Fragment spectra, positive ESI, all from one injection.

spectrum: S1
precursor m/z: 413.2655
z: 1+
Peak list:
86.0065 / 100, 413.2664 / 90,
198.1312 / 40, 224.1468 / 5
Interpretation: Not annotated. Observed at 602 s.

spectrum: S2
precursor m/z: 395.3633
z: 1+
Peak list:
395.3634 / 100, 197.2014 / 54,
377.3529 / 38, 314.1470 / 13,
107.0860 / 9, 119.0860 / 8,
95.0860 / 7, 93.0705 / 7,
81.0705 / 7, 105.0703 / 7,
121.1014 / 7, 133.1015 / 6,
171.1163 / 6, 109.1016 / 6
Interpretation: Tentative composition C24H47N2O2+. Estimated probability 0.53. Observed at 603 s.
Peaks: 395.3634: precursor; 377.3529: C24H45N2O+ loss of H2O; 197.2014: C12H25N2+; 133.1015: C10H13+; 121.1014: C9H13+; 119.0860: C9H11+; 109.1016: C8H13+; 107.0860: C8H11+; 105.0703: C8H9+; 95.0860: C7H11+; 93.0705: C7H9+; 81.0705: C6H9+

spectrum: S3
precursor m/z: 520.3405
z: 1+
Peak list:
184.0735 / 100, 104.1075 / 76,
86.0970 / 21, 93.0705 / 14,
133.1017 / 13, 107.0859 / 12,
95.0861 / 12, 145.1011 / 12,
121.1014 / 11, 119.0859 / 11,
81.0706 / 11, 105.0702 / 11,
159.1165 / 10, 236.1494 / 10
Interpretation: Lipid: LPC 18:2 (C26H50NO7P, [M+H]+). Observed at 604 s.
Peaks: 184.0735: C5H15NO4P+; 159.1165: C12H15+; 145.1011: C11H13+; 133.1017: C10H13+; 121.1014: C9H13+; 119.0859: C9H11+; 107.0859: C8H11+; 105.0702: C8H9+; 104.1075: C5H14NO+; 95.0861: C7H11+; 93.0705: C7H9+; 86.0970: C5H12N+; 81.0706: C6H9+

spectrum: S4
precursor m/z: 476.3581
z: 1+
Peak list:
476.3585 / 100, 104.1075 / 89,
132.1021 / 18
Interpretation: Tentative composition C25H50NO7+. Estimated probability 0.72. Observed at 605 s.
Peaks: 476.3585: precursor; 132.1021: C6H14NO2+; 104.1075: C5H14NO+

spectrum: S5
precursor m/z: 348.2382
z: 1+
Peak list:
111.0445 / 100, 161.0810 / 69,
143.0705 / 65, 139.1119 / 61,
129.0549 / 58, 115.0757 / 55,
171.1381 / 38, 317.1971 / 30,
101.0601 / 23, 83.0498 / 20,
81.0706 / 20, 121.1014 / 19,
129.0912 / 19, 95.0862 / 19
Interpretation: C17H34NO6+; most likely C17H30O6 as [M+NH4]+. No structure assigned. Likely class: Fatty Acyls. Estimated probability 0.98. Observed at 612 s.
Peaks: 317.1971: C16H29O6+ loss of CH5N; 171.1381: C10H19O2+; 161.0810: C7H13O4+; 143.0705: C7H11O3+; 139.1119: C9H15O+; 129.0912: C7H13O2+; 129.0549: C6H9O3+; 121.1014: C9H13+; 115.0757: C6H11O2+; 111.0445: C6H7O2+; 101.0601: C5H9O2+; 95.0862: C7H11+; 83.0498: C5H7O+; 81.0706: C6H9+

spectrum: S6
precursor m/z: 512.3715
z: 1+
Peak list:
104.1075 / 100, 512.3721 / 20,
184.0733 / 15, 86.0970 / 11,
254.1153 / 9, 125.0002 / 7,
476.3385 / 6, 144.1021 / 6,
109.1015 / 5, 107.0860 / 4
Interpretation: C25H55NO7P+; most likely C25H54NO7P as [M+H]+. No structure assigned. Likely class: Glycerophospholipids. Estimated probability 0.92. Observed at 612 s.
Structure candidates for C25H54NO7P [M+H]+, most likely first: 1-O-(2-methoxyhexadecyl)-glycerol-3-phosphocholine, CCCCCCCCCCCCCCC(COCC(O)COP(=O)([O-])OCC[N+](C)(C)C)OC 24%; something else 76%
Peaks: 512.3721: precursor; 254.1153: C9H21NO5P+; 184.0733: C5H15NO4P+; 144.1021: C7H14NO2+; 125.0002: C2H6O4P+; 109.1015: C8H13+; 107.0860: C8H11+; 104.1075: C5H14NO+; 86.0970: C5H12N+

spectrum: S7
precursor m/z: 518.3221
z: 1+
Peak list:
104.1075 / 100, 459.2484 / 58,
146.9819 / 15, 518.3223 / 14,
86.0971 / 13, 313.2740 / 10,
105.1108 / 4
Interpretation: LPC 16:0, C24H50NO7P, [M+Na]+ (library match). The spectrum gives chain length, not branching or attachment site. (lysophosphatidylcholine). Observed at 615 s.
Peaks: 518.3223: precursor; 459.2484: C21H41NaO7P+ loss of C3H9N; 313.2740: C19H37O3+; 146.9819: C2H5NaO4P+; 104.1075: C5H14NO+; 86.0971: C5H12N+

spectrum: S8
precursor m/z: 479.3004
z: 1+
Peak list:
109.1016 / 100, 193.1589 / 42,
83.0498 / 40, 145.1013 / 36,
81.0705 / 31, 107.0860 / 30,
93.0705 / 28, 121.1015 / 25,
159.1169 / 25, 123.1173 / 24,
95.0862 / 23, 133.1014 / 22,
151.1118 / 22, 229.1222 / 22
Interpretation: Composition C27H43O7+; not identified further. Estimated probability 1.00. Observed at 617 s.
Peaks: 193.1589: C13H21O+; 159.1169: C12H15+; 151.1118: C10H15O+; 145.1013: C11H13+; 133.1014: C10H13+; 123.1173: C9H15+; 121.1015: C9H13+; 109.1016: C8H13+; 107.0860: C8H11+; 95.0862: C7H11+; 93.0705: C7H9+; 83.0498: C5H7O+; 81.0705: C6H9+

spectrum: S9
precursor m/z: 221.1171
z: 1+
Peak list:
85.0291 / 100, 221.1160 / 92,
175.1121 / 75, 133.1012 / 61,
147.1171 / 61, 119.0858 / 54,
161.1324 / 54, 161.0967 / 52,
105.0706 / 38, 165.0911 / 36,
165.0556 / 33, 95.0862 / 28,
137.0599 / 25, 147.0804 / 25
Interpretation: Not annotated. Observed at 617 s.

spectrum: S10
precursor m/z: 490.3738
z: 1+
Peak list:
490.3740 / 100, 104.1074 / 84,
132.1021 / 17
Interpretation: Composition C26H52NO7+; not identified further. Estimated probability 0.99. Observed at 618 s.
Peaks: 490.3740: precursor; 132.1021: C6H14NO2+; 104.1074: C5H14NO+

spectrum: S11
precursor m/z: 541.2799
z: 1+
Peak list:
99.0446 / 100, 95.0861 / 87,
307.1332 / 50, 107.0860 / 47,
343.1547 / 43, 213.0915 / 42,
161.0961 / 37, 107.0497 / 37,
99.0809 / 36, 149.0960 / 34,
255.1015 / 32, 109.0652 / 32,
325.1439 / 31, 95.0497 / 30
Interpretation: Composition C31H41O8+; not identified further. Estimated probability 0.99. Observed at 619 s.
Peaks: 343.1547: C20H23O5+; 325.1439: C20H21O4+; 307.1332: C20H19O3+; 213.0915: C14H13O2+; 161.0961: C11H13O+; 149.0960: C10H13O+; 109.0652: C7H9O+; 107.0860: C8H11+; 107.0497: C7H7O+; 99.0809: C6H11O+; 99.0446: C5H7O2+; 95.0861: C7H11+; 95.0497: C6H7O+

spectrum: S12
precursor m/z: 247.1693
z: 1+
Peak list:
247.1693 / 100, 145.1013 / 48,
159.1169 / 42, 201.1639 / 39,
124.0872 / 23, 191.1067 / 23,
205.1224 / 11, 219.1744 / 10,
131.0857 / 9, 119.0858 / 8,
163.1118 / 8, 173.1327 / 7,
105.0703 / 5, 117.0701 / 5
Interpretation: Composition C16H23O2+; not identified further. Estimated probability 1.00. Observed at 620 s.
Peaks: 247.1693: precursor; 219.1744: C15H23O+ loss of CO; 205.1224: C13H17O2+ loss of C3H6; 201.1639: C15H21+ loss of CH2O2; 191.1067: C12H15O2+ loss of C4H8; 173.1327: C13H17+ loss of C3H6O2; 163.1118: C11H15O+ loss of C5H8O; 159.1169: C12H15+ loss of C4H8O2; 145.1013: C11H13+; 131.0857: C10H11+; 119.0858: C9H11+; 117.0701: C9H9+; 105.0703: C8H9+

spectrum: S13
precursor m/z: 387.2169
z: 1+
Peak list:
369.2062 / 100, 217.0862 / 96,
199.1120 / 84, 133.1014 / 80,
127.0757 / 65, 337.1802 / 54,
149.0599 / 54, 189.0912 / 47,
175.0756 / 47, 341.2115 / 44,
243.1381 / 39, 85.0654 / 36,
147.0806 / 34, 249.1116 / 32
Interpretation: Composition C23H31O5+; not identified further. Estimated probability 1.00. Observed at 635 s.
Peaks: 369.2062: C23H29O4+ loss of H2O; 341.2115: C22H29O3+ loss of CH2O2; 337.1802: C22H25O3+ loss of CH6O2; 243.1381: C16H19O2+; 217.0862: C13H13O3+; 199.1120: C14H15O+; 189.0912: C12H13O2+; 175.0756: C11H11O2+; 149.0599: C9H9O2+; 147.0806: C10H11O+; 133.1014: C10H13+; 127.0757: C7H11O2+; 85.0654: C5H9O+

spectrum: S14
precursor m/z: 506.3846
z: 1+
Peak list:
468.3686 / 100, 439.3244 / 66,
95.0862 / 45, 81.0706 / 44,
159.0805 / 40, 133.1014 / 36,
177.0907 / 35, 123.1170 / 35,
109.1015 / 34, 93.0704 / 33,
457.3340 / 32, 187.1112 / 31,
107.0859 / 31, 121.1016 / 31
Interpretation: Composition C30H52NO5+; not identified further. Estimated probability 0.93. Observed at 637 s.
Peaks: 468.3686: C27H50NO5+ loss of C3H2; 457.3340: C29H45O4+ loss of CH7NO; 159.0805: C11H11O+; 133.1014: C10H13+; 123.1170: C9H15+; 121.1016: C9H13+; 109.1015: C8H13+; 107.0859: C8H11+; 95.0862: C7H11+; 93.0704: C7H9+; 81.0706: C6H9+

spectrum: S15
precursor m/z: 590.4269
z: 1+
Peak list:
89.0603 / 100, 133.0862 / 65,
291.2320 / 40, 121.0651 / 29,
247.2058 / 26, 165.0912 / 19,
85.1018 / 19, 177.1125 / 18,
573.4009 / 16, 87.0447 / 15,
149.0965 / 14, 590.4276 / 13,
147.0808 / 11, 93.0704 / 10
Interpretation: Composition C31H60NO9+; not identified further. Estimated probability 1.00. Observed at 639 s.
Peaks: 590.4276: precursor; 573.4009: C31H57O9+ loss of NH3; 291.2320: C19H31O2+; 247.2058: C17H27O+; 165.0912: C10H13O2+; 149.0965: C10H13O+; 147.0808: C10H11O+; 121.0651: C8H9O+; 93.0704: C7H9+; 87.0447: C4H7O2+; 85.1018: C6H13+

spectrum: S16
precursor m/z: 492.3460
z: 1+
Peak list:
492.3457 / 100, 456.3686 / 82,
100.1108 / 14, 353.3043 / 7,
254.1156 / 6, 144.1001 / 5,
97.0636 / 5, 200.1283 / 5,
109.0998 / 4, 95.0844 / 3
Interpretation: Not annotated. Observed at 644 s.

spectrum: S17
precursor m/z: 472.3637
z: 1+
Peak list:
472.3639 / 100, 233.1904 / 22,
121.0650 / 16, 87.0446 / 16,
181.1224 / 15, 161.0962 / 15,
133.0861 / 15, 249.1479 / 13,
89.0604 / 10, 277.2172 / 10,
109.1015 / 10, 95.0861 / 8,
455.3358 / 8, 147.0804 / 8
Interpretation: C26H50NO6+; most likely C26H46O6 as [M+NH4]+. No structure assigned. Estimated probability 0.93. Observed at 644 s.
Structure candidates for C26H46O6 [M+NH4]+, most likely first: CCOCCOCCOCCOCCOCCOc1ccc(C(C)(C)CC(C)(C)C)cc1 17%; CCC(C)(C)c1ccc(OCCOCCOCCOCCOCCO)c(C(C)(C)CC)c1 11%; something else 72%
Peaks: 472.3639: precursor; 233.1904: C16H25O+; 181.1224: C11H17O2+; 161.0962: C11H13O+; 147.0804: C10H11O+; 121.0650: C8H9O+; 109.1015: C8H13+; 95.0861: C7H11+; 87.0446: C4H7O2+

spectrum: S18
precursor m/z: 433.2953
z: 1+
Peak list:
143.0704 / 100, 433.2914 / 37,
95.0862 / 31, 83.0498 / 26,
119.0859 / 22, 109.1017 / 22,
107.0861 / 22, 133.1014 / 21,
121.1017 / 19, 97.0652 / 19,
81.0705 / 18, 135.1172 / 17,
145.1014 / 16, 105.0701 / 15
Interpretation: Composition C26H41O5+; not identified further. Estimated probability 1.00. Observed at 646 s.
Peaks: 433.2914: precursor; 145.1014: C11H13+; 143.0704: C7H11O3+; 135.1172: C10H15+; 133.1014: C10H13+; 121.1017: C9H13+; 119.0859: C9H11+; 109.1017: C8H13+; 107.0861: C8H11+; 105.0701: C8H9+; 97.0652: C6H9O+; 95.0862: C7H11+; 83.0498: C5H7O+; 81.0705: C6H9+

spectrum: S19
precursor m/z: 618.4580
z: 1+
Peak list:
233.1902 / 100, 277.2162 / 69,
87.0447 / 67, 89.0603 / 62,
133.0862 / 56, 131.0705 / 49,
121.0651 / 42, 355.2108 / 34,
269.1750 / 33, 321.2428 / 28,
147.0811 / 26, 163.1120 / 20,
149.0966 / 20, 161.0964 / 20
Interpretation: C33H64NO9+; most likely C33H60O9 as [M+NH4]+. No structure assigned. Estimated probability 0.94. Observed at 649 s.
Peaks: 321.2428: C20H33O3+; 269.1750: C15H25O4+; 233.1902: C16H25O+; 163.1120: C11H15O+; 161.0964: C11H13O+; 149.0966: C10H13O+; 147.0811: C10H11O+; 131.0705: C6H11O3+; 121.0651: C8H9O+; 87.0447: C4H7O2+

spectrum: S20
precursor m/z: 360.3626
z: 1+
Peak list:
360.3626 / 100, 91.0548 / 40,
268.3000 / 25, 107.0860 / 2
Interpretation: Composition C25H46N+; not identified further. Likely class: Benzene and substituted derivatives. Estimated probability 1.00. Observed at 655 s.
Peaks: 360.3626: precursor; 268.3000: C18H38N+ loss of C7H8; 107.0860: C8H11+; 91.0548: C7H7+

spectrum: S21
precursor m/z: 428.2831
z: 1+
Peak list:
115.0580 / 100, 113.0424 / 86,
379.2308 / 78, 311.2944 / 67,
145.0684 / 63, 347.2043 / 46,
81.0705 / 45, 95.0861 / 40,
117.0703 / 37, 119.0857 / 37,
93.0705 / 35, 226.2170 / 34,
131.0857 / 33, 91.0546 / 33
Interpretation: Composition C23H42NO4S+; not identified further. Estimated probability 0.98. Observed at 656 s.
Peaks: 379.2308: C22H35O3S+ loss of CH7NO; 347.2043: C21H31O2S+ loss of C2H11NO2; 226.2170: C14H28NO+; 145.0684: C7H13OS+; 131.0857: C10H11+; 119.0857: C9H11+; 117.0703: C9H9+; 115.0580: C6H11S+; 113.0424: C6H9S+; 95.0861: C7H11+; 93.0705: C7H9+; 91.0546: C7H7+; 81.0705: C6H9+

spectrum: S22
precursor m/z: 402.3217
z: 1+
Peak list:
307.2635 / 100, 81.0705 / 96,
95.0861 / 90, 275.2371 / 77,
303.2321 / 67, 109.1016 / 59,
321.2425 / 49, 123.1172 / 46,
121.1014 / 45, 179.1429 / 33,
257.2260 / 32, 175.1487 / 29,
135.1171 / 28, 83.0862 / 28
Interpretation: C22H44NO5+; most likely C22H40O5 as [M+NH4]+. No structure assigned. Estimated probability 0.95. Observed at 656 s.
Peaks: 307.2635: C20H35O2+ loss of C2H9NO3; 303.2321: C20H31O2+ loss of C2H13NO3; 275.2371: C19H31O+; 179.1429: C12H19O+; 175.1487: C13H19+; 135.1171: C10H15+; 123.1172: C9H15+; 121.1014: C9H13+; 109.1016: C8H13+; 95.0861: C7H11+; 83.0862: C6H11+; 81.0705: C6H9+

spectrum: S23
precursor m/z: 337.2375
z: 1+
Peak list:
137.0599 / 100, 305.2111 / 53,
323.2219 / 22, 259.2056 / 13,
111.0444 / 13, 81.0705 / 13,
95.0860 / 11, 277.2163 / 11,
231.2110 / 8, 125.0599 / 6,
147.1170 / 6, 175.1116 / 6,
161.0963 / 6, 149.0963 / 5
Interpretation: C20H33O4+; most likely C20H32O4 as [M+H]+. No structure assigned. Estimated probability 0.91. Observed at 657 s.
Peaks: 323.2219: C19H31O4+ loss of CH2; 277.2163: C18H29O2+ loss of C2H4O2; 231.2110: C17H27+; 175.1116: C12H15O+; 161.0963: C11H13O+; 149.0963: C10H13O+; 147.1170: C11H15+; 137.0599: C8H9O2+; 125.0599: C7H9O2+; 111.0444: C6H7O2+; 95.0860: C7H11+; 81.0705: C6H9+

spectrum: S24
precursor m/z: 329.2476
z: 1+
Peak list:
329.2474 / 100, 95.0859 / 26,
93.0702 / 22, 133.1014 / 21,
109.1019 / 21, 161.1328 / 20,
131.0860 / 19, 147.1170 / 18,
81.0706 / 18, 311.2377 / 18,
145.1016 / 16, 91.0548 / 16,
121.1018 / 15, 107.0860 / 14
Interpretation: Composition C22H33O2+; not identified further. Estimated probability 1.00. Observed at 657 s.
Peaks: 329.2474: precursor; 311.2377: C22H31O+ loss of H2O; 161.1328: C12H17+; 147.1170: C11H15+; 145.1016: C11H13+; 133.1014: C10H13+; 131.0860: C10H11+; 121.1018: C9H13+; 109.1019: C8H13+; 107.0860: C8H11+; 95.0859: C7H11+; 93.0702: C7H9+; 91.0548: C7H7+; 81.0706: C6H9+

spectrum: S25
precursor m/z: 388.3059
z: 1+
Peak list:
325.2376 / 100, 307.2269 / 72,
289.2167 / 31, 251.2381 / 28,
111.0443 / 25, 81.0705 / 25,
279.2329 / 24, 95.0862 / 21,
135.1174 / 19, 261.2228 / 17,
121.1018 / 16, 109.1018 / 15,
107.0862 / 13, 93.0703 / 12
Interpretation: C21H42NO5+; most likely C21H38O5 as [M+NH4]+. No structure assigned. Estimated probability 0.96. Observed at 659 s.
Peaks: 325.2376: C19H33O4+ loss of C2H9NO; 307.2269: C19H31O3+ loss of C2H11NO2; 289.2167: C19H29O2+ loss of C2H13NO3; 279.2329: C18H31O2+; 261.2228: C18H29O+; 251.2381: C17H31O+; 135.1174: C10H15+; 121.1018: C9H13+; 111.0443: C6H7O2+; 109.1018: C8H13+; 107.0862: C8H11+; 95.0862: C7H11+; 93.0703: C7H9+; 81.0705: C6H9+

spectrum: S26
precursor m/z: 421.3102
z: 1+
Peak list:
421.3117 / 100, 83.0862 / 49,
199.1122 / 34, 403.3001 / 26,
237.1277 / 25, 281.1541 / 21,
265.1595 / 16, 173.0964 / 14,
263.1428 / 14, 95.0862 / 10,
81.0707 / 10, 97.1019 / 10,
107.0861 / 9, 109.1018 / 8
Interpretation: Composition C29H41O2+; not identified further. Estimated probability 0.94. Observed at 677 s.
Peaks: 421.3117: precursor; 403.3001: C29H39O+ loss of H2O; 281.1541: C19H21O2+; 265.1595: C19H21O+; 237.1277: C17H17O+; 199.1122: C14H15O+; 173.0964: C12H13O+; 109.1018: C8H13+; 107.0861: C8H11+; 97.1019: C7H13+; 95.0862: C7H11+; 83.0862: C6H11+; 81.0707: C6H9+

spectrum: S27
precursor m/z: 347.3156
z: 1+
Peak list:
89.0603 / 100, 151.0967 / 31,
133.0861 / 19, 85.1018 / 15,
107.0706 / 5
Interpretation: Composition C20H43O4+; not identified further. Likely class: Organooxygen compounds. Estimated probability 1.00. Observed at 679 s.
Peaks: 151.0967: C6H15O4+; 107.0706: C4H11O3+; 85.1018: C6H13+

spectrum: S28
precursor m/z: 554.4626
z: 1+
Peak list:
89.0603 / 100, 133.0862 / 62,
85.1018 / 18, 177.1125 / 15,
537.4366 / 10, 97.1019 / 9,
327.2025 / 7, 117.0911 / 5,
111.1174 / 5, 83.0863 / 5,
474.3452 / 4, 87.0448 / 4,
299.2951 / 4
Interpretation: C29H64NO8+; most likely C29H60O8 as [M+NH4]+. No structure assigned. Likely class: Organooxygen compounds. Estimated probability 0.98. Observed at 691 s.
Structure candidates for C29H60O8 [M+NH4]+, most likely first: CCCCCCCCCCCCCCCOCCOCCOCCOCCOCCOCCOCCO 48%; something else 52%
Peaks: 537.4366: C29H61O8+ loss of NH3; 327.2025: C14H31O8+; 299.2951: C19H39O2+; 117.0911: C6H13O2+; 111.1174: C8H15+; 97.1019: C7H13+; 87.0448: C4H7O2+; 85.1018: C6H13+; 83.0863: C6H11+

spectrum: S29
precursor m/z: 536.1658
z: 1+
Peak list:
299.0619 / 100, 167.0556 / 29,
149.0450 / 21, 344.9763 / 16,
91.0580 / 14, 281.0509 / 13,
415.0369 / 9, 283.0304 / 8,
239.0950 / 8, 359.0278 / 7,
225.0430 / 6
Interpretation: Unassigned. Observed at 697 s.

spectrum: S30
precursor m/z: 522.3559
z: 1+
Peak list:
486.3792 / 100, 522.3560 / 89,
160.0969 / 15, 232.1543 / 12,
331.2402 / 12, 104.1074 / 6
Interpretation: No confident match or formula. Observed at 702 s.

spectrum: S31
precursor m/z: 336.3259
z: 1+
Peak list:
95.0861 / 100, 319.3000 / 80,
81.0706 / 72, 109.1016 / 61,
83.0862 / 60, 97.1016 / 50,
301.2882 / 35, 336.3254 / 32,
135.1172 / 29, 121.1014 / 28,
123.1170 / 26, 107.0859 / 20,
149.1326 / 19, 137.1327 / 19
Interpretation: C22H42NO+; most likely C22H41NO as [M+H]+. No structure assigned. Estimated probability 0.95. Observed at 707 s.
Peaks: 336.3254: precursor; 319.3000: C22H39O+ loss of NH3; 149.1326: C11H17+; 137.1327: C10H17+; 135.1172: C10H15+; 123.1170: C9H15+; 121.1014: C9H13+; 109.1016: C8H13+; 107.0859: C8H11+; 97.1016: C7H13+; 95.0861: C7H11+; 83.0862: C6H11+; 81.0706: C6H9+

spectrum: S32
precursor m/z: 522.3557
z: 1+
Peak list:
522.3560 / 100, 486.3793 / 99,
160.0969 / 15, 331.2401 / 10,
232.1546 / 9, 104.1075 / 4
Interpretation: No confident match or formula. Observed at 708 s.

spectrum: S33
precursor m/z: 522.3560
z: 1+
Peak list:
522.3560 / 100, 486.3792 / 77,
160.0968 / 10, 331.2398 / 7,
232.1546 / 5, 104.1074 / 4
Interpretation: No confident match or formula. Observed at 718 s.

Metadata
Source given for the study: environmental samples
MS platform: Q Exactive
Preparation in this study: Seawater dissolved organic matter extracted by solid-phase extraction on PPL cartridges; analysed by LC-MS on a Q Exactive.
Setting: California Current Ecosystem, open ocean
Material: seawater dissolved organic matter
Extract: solid-phase extraction, PPL cartridge
Dataset: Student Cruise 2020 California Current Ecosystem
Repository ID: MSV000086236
